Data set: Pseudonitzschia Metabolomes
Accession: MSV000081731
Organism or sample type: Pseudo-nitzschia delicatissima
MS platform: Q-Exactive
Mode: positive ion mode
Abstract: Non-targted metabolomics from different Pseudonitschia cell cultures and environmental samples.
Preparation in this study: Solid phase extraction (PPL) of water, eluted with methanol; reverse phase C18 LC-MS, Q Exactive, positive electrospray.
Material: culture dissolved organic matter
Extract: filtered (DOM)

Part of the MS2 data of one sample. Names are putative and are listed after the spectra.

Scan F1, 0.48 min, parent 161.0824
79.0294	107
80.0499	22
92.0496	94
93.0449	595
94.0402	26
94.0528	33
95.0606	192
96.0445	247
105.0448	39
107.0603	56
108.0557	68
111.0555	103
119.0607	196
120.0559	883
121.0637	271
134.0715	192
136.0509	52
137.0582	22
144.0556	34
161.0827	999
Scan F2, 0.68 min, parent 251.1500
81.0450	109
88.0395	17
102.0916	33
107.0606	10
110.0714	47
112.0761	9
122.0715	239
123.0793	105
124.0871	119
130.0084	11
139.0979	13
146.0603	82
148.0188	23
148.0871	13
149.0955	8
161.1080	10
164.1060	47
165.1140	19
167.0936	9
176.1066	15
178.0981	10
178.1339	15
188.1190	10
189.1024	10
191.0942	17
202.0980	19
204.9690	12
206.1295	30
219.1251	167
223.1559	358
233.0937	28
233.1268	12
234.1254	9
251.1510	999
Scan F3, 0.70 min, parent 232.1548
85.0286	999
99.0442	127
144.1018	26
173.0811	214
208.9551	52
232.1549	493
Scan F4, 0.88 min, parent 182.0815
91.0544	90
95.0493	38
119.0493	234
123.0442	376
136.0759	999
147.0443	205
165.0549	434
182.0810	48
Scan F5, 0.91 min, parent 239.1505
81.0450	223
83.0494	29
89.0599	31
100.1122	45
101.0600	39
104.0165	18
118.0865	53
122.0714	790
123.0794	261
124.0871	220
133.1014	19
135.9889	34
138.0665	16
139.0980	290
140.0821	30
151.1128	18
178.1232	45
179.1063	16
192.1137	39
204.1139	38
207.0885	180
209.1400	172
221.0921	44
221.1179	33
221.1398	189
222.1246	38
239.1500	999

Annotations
F1 (161.0824): The ion is C8H9N4+. (p = 1.00).
Assigned peaks: 79.0294 C4H3N2+ (loss of C4H6N2); 92.0496 C6H6N+ (loss of C2H3N3); 93.0449 C5H5N2+ (loss of C3H4N2); 95.0606 C5H7N2+ (loss of C3H2N2); 105.0448 C6H5N2+ (loss of C2H4N2); 107.0603 C6H7N2+ (loss of C2H2N2); 108.0557 C5H6N3+ (loss of C3H3N); 119.0607 C7H7N2+ (loss of CH2N2); 120.0559 C6H6N3+ (loss of C2H3N); 121.0637 C6H7N3+•; 134.0715 C7H8N3+ (loss of HCN); 161.0827 C8H9N4+ precursor
F2 (251.1500): The ion is C12H19N4O2+. Class: Diazines. (p = 0.91).
Assigned peaks: 81.0450 C4H5N2+ (loss of C8H14N2O2); 88.0395 C3H6NO2+ (loss of C9H13N3); 102.0916 C5H12NO+ (loss of C7H7N3O); 110.0714 C5H8N3+ (loss of C7H11NO2); 122.0715 C6H8N3+ (loss of C6H11NO2); 123.0793 C6H9N3+•; 124.0871 C6H10N3+ (loss of C6H9NO2); 146.0603 C9H8NO+ (loss of C3H11N3O); 164.1060 C8H12N4+•; 165.1140 C8H13N4+ (loss of C4H6O2); 176.1066 C11H14NO+ (loss of CH5N3O); 178.1339 C10H16N3+ (loss of C2H3NO2); 202.0980 C11H12N3O+ (loss of CH7NO); 206.1295 C11H16N3O+ (loss of CH3NO); 219.1251 C11H15N4O+ (loss of CH4O); 223.1559 C11H19N4O+ (loss of CO); 251.1510 C12H19N4O2+ precursor
F3 (232.1548): Lipid: CAR 4:0 (C11H21NO4, [M+H]+).
Assigned peaks: 85.0286 C4H5O2+ (loss of C7H17NO2); 99.0442 C5H7O2+ (loss of C6H15NO2); 173.0811 C8H13O4+ (loss of C3H9N); 232.1549 C11H22NO4+ precursor
F4 (182.0815): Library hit: Tyrosine; C9H11NO3; [M+H]+; NC(Cc1ccc(O)cc1)C(=O)O. Compound class: Organic acids and derivatives / Carboxylic acids and derivatives.
Assigned peaks: 91.0544 C7H7+ (loss of C2H5NO3); 95.0493 C6H7O+ (loss of C3H5NO2); 119.0493 C8H7O+ (loss of CH5NO2); 123.0442 C7H7O2+ (loss of C2H5NO); 136.0759 C8H10NO+ (loss of CH2O2); 147.0443 C9H7O2+ (loss of H2O + NH3); 165.0549 C9H9O3+ (loss of NH3); 182.0810 C9H12NO3+ precursor
F5 (239.1505): The ion is C11H19N4O2+. Class: Diazines.
Assigned peaks: 81.0450 C4H5N2+ (loss of C7H14N2O2); 100.1122 C6H14N+ (loss of C5H5N3O2); 101.0600 C5H9O2+ (loss of C6H10N4); 118.0865 C5H12NO2+ (loss of C6H7N3); 122.0714 C6H8N3+ (loss of C5H11NO2); 123.0794 C6H9N3+•; 124.0871 C6H10N3+ (loss of C5H9NO2); 139.0980 C6H11N4+ (loss of C5H8O2); 192.1137 C10H14N3O+ (loss of CH5NO); 204.1139 C11H14N3O+ (loss of H2O + NH3); 209.1400 C10H17N4O+ (loss of CH2O); 222.1246 C11H16N3O2+ (loss of NH3); 239.1500 C11H19N4O2+ precursor
